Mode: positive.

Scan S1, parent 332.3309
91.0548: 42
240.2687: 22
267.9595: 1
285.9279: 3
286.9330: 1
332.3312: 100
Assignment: The ion is C23H42N+. Class: Benzene and substituted derivatives. tR 12.5 min.
Fragment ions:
91.0548: C7H7+
240.2687: C16H34N+ (loss of C7H8)
332.3312: C23H42N+ precursor

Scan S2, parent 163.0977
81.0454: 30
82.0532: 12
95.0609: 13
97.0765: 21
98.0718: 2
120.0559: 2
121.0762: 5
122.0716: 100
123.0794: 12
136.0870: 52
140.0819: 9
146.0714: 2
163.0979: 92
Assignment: The ion is C8H11N4+. tR 12.3 min.
Fragment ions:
81.0454: C4H5N2+ (loss of C4H6N2)
95.0609: C5H7N2+ (loss of C3H4N2)
97.0765: C5H9N2+ (loss of C3H2N2)
121.0762: C7H9N2+ (loss of CH2N2)
122.0716: C6H8N3+ (loss of C2H3N)
123.0794: C6H9N3+•
136.0870: C7H10N3+ (loss of HCN)
163.0979: C8H11N4+ precursor

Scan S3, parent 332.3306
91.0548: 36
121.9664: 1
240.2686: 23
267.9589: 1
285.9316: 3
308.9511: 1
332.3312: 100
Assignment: Benzyl-dimethyl-tetradecylammonium, CCCCCCCCCCCCCC[N+](C)(C)Cc1ccccc1 or a close isomer (C23H42N, [M]+). Class: Benzene and substituted derivatives. tR 12.7 min.
Fragment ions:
91.0548: C7H7+
240.2686: C16H34N+ (loss of C7H8)
332.3312: C23H42N+ precursor
Ranked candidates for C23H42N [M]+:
Benzyl-dimethyl-tetradecylammonium, CCCCCCCCCCCCCC[N+](C)(C)Cc1ccccc1 (97%)
other (3%)

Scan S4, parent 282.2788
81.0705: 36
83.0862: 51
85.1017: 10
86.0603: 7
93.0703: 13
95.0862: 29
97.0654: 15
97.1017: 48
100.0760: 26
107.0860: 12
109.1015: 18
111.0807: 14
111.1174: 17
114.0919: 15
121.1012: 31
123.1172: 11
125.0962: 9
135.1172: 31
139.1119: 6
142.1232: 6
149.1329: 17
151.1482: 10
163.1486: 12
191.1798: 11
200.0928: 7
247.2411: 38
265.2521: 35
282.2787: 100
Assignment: The ion is C18H36NO+. Class: Fatty Acyls. Possibly formed in the source. tR 12.2 min.
Fragment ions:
81.0705: C6H9+
83.0862: C6H11+ (loss of C12H25NO)
85.1017: C6H13+ (loss of C12H23NO)
86.0603: C4H8NO+ (loss of C14H28)
93.0703: C7H9+ (loss of C11H27NO)
95.0862: C7H11+ (loss of C11H25NO)
97.0654: C6H9O+ (loss of C12H27N)
97.1017: C7H13+ (loss of C11H23NO)
100.0760: C5H10NO+ (loss of C13H26)
107.0860: C8H11+ (loss of C10H25NO)
109.1015: C8H13+ (loss of C10H23NO)
111.0807: C7H11O+ (loss of C11H25N)
111.1174: C8H15+ (loss of C10H21NO)
114.0919: C6H12NO+ (loss of C12H24)
121.1012: C9H13+ (loss of C9H23NO)
123.1172: C9H15+ (loss of C9H21NO)
125.0962: C8H13O+ (loss of C10H23N)
135.1172: C10H15+ (loss of C8H21NO)
139.1119: C9H15O+ (loss of C9H21N)
142.1232: C8H16NO+ (loss of C10H20)
149.1329: C11H17+ (loss of C7H19NO)
151.1482: C11H19+ (loss of C7H17NO)
265.2521: C18H33O+ (loss of NH3)
282.2787: C18H36NO+ precursor

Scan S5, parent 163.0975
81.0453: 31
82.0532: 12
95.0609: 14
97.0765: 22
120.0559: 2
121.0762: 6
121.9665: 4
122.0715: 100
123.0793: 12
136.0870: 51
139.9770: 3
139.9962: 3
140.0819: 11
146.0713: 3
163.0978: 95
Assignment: The ion is C8H11N4+. tR 12.5 min.
Fragment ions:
81.0453: C4H5N2+ (loss of C4H6N2)
95.0609: C5H7N2+ (loss of C3H4N2)
97.0765: C5H9N2+ (loss of C3H2N2)
121.0762: C7H9N2+ (loss of CH2N2)
122.0715: C6H8N3+ (loss of C2H3N)
123.0793: C6H9N3+•
136.0870: C7H10N3+ (loss of HCN)
163.0978: C8H11N4+ precursor

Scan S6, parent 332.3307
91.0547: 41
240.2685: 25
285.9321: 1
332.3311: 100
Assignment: The ion is C23H42N+. Class: Benzene and substituted derivatives. tR 12.4 min.
Fragment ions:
91.0547: C7H7+
240.2685: C16H34N+ (loss of C7H8)
332.3311: C23H42N+ precursor

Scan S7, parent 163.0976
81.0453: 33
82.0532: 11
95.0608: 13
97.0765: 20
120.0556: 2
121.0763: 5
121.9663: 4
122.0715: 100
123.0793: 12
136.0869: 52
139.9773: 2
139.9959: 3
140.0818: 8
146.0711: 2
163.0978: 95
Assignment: The ion is C8H11N4+. tR 12.4 min.
Fragment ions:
81.0453: C4H5N2+ (loss of C4H6N2)
95.0608: C5H7N2+ (loss of C3H4N2)
97.0765: C5H9N2+ (loss of C3H2N2)
121.0763: C7H9N2+ (loss of CH2N2)
122.0715: C6H8N3+ (loss of C2H3N)
123.0793: C6H9N3+•
136.0869: C7H10N3+ (loss of HCN)
163.0978: C8H11N4+ precursor

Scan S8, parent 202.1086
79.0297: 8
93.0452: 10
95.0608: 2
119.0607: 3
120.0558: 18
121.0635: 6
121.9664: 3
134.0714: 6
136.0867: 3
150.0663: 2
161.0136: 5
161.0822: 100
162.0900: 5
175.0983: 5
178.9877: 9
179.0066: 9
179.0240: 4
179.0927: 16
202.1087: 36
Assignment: The ion is C10H12N5+. tR 12.2 min.
Fragment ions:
79.0297: C4H3N2+ (loss of C6H9N3)
93.0452: C5H5N2+ (loss of C5H7N3)
120.0558: C6H6N3+ (loss of C4H6N2)
134.0714: C7H8N3+ (loss of C3H4N2)
161.0822: C8H9N4+ (loss of C2H3N)
175.0983: C9H11N4+ (loss of HCN)
202.1087: C10H12N5+ precursor

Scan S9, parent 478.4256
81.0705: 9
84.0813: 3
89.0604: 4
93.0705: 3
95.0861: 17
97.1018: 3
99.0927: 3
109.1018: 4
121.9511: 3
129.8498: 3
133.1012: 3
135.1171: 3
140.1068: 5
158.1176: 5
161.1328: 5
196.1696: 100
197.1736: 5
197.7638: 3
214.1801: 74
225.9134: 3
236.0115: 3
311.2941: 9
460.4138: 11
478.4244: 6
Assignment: The ion is C30H56NO3+. Class: Fatty Acyls. tR 12.2 min.
Fragment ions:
81.0705: C6H9+
95.0861: C7H11+
140.1068: C8H14NO+
158.1176: C8H16NO2+
161.1328: C12H17+
196.1696: C12H22NO+
214.1801: C12H24NO2+
311.2941: C20H39O2+ (loss of C10H17NO)
478.4244: C30H56NO3+ precursor

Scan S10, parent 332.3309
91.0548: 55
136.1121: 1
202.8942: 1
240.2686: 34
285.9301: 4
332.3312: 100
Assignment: Benzyl-dimethyl-tetradecylammonium, CCCCCCCCCCCCCC[N+](C)(C)Cc1ccccc1 or a close isomer (C23H42N, [M]+). Class: Benzene and substituted derivatives. tR 12.6 min.
Fragment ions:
91.0548: C7H7+
240.2686: C16H34N+ (loss of C7H8)
332.3312: C23H42N+ precursor
Ranked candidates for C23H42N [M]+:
Benzyl-dimethyl-tetradecylammonium, CCCCCCCCCCCCCC[N+](C)(C)Cc1ccccc1 (97%)
other (3%)

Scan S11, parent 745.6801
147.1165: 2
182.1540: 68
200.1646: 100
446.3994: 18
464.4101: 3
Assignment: Level 4: C47H89N2O4+. tR 12.6 min.
Fragment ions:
182.1540: C11H20NO+
200.1646: C11H22NO2+
446.3994: C29H52NO2+

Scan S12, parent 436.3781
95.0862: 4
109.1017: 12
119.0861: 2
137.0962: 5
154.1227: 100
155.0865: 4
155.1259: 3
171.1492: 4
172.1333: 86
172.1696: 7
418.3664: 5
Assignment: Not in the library, but it fragments like FA 18:1 amide of gamma-aminobutyric acid offset by +68.0626 = +C5H8. Formula C27H49NO3, [M+H]+. The link is tentative. tR 12.3 min.
Fragment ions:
95.0862: C7H11+
109.1017: C8H13+
154.1227: C9H16NO+
172.1333: C9H18NO2+

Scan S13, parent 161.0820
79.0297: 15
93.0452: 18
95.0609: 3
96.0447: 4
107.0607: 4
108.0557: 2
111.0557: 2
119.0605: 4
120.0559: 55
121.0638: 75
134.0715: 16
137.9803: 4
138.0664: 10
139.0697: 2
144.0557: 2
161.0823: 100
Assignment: The ion is C8H9N4+. tR 12.2 min.
Fragment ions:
79.0297: C4H3N2+ (loss of C4H6N2)
93.0452: C5H5N2+ (loss of C3H4N2)
95.0609: C5H7N2+ (loss of C3H2N2)
107.0607: C6H7N2+ (loss of C2H2N2)
119.0605: C7H7N2+ (loss of CH2N2)
120.0559: C6H6N3+ (loss of C2H3N)
121.0638: C6H7N3+•
134.0715: C7H8N3+ (loss of HCN)
161.0823: C8H9N4+ precursor

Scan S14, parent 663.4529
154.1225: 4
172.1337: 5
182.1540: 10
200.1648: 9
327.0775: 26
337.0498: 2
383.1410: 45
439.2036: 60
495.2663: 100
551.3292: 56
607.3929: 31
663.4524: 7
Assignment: Level 3: C42H63O4P | [M+H]+ | Tris(2,4-di-tert-butylphenyl)phosphate or isomer | CC(C)(C)c1ccc(OP(=O)(Oc2ccc(C(C)(C)C)cc2C(C)(C)C)Oc2ccc(C(C)(C)C)cc2C(C)(C)C)c(C(C)(C)C)c1. Compound class: Organic acids and derivatives / Organic phosphoric acids and derivatives. tR 12.5 min.
Fragment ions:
383.1410: C22H24O4P+
439.2036: C26H32O4P+
495.2663: C30H40O4P+ (loss of C12H24)
551.3292: C34H48O4P+ (loss of C8H16)
607.3929: C38H56O4P+ (loss of C4H8)
663.4524: C42H64O4P+ precursor

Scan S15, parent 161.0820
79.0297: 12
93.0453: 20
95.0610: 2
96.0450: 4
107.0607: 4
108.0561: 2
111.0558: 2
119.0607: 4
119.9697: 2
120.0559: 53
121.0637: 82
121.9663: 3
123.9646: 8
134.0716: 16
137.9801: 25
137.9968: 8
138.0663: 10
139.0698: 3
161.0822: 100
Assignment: The ion is C8H9N4+. tR 12.4 min.
Fragment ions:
79.0297: C4H3N2+ (loss of C4H6N2)
93.0453: C5H5N2+ (loss of C3H4N2)
107.0607: C6H7N2+ (loss of C2H2N2)
119.0607: C7H7N2+ (loss of CH2N2)
120.0559: C6H6N3+ (loss of C2H3N)
121.0637: C6H7N3+•
134.0716: C7H8N3+ (loss of HCN)
161.0822: C8H9N4+ precursor

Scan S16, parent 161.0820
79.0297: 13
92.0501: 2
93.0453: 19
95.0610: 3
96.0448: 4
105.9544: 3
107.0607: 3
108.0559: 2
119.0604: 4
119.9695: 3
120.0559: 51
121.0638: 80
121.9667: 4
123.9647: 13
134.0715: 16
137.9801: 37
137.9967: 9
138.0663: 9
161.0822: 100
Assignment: The ion is C8H9N4+. tR 12.6 min.
Fragment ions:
79.0297: C4H3N2+ (loss of C4H6N2)
93.0453: C5H5N2+ (loss of C3H4N2)
107.0607: C6H7N2+ (loss of C2H2N2)
119.0604: C7H7N2+ (loss of CH2N2)
120.0559: C6H6N3+ (loss of C2H3N)
121.0638: C6H7N3+•
134.0715: C7H8N3+ (loss of HCN)
161.0822: C8H9N4+ precursor

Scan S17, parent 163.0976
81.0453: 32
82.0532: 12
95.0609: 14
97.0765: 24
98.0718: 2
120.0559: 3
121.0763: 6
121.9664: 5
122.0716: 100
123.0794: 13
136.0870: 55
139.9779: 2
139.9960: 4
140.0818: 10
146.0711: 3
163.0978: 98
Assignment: The ion is C8H11N4+. tR 12.6 min.
Fragment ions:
81.0453: C4H5N2+ (loss of C4H6N2)
95.0609: C5H7N2+ (loss of C3H4N2)
97.0765: C5H9N2+ (loss of C3H2N2)
121.0763: C7H9N2+ (loss of CH2N2)
122.0716: C6H8N3+ (loss of C2H3N)
123.0794: C6H9N3+•
136.0870: C7H10N3+ (loss of HCN)
163.0978: C8H11N4+ precursor

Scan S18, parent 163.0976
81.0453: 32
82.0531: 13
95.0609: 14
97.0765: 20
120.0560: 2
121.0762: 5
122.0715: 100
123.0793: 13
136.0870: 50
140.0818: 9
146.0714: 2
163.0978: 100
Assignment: The ion is C8H11N4+. tR 12.2 min.
Fragment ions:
81.0453: C4H5N2+ (loss of C4H6N2)
95.0609: C5H7N2+ (loss of C3H4N2)
97.0765: C5H9N2+ (loss of C3H2N2)
121.0762: C7H9N2+ (loss of CH2N2)
122.0715: C6H8N3+ (loss of C2H3N)
123.0793: C6H9N3+•
136.0870: C7H10N3+ (loss of HCN)
163.0978: C8H11N4+ precursor

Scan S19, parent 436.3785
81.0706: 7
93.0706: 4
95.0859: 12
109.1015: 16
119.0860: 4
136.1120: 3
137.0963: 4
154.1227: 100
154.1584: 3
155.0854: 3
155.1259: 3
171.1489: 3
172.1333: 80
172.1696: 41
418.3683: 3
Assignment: Ion C27H50NO3+, likely [M+H]+ of C27H49NO3; structure open. tR 12.1 min.
Fragment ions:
81.0706: C6H9+
95.0859: C7H11+
109.1015: C8H13+
119.0860: C9H11+
154.1227: C9H16NO+
172.1333: C9H18NO2+
172.1696: C10H22NO+

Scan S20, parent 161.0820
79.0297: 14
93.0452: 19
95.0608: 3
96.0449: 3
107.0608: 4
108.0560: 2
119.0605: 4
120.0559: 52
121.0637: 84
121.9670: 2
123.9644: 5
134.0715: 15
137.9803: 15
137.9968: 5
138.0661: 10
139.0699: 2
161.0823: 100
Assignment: The ion is C8H9N4+. tR 12.3 min.
Fragment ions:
79.0297: C4H3N2+ (loss of C4H6N2)
93.0452: C5H5N2+ (loss of C3H4N2)
95.0608: C5H7N2+ (loss of C3H2N2)
107.0608: C6H7N2+ (loss of C2H2N2)
119.0605: C7H7N2+ (loss of CH2N2)
120.0559: C6H6N3+ (loss of C2H3N)
121.0637: C6H7N3+•
134.0715: C7H8N3+ (loss of HCN)
161.0823: C8H9N4+ precursor

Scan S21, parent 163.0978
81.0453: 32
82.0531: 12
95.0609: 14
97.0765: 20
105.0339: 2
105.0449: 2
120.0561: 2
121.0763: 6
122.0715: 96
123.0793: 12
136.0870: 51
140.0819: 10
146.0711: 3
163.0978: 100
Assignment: The ion is C8H11N4+. tR 12.1 min.
Fragment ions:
81.0453: C4H5N2+ (loss of C4H6N2)
95.0609: C5H7N2+ (loss of C3H4N2)
97.0765: C5H9N2+ (loss of C3H2N2)
121.0763: C7H9N2+ (loss of CH2N2)
122.0715: C6H8N3+ (loss of C2H3N)
123.0793: C6H9N3+•
136.0870: C7H10N3+ (loss of HCN)
163.0978: C8H11N4+ precursor

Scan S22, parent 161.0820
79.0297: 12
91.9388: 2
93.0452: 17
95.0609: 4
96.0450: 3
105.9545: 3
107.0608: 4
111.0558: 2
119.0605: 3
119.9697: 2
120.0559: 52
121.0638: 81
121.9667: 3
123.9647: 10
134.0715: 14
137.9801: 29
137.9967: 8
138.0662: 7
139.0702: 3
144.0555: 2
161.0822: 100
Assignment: The ion is C8H9N4+. tR 12.5 min.
Fragment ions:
79.0297: C4H3N2+ (loss of C4H6N2)
93.0452: C5H5N2+ (loss of C3H4N2)
95.0609: C5H7N2+ (loss of C3H2N2)
107.0608: C6H7N2+ (loss of C2H2N2)
120.0559: C6H6N3+ (loss of C2H3N)
121.0638: C6H7N3+•
134.0715: C7H8N3+ (loss of HCN)
161.0822: C8H9N4+ precursor

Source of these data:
Source given for the study: environmental samples
MS platform: Q Exactive
Preparation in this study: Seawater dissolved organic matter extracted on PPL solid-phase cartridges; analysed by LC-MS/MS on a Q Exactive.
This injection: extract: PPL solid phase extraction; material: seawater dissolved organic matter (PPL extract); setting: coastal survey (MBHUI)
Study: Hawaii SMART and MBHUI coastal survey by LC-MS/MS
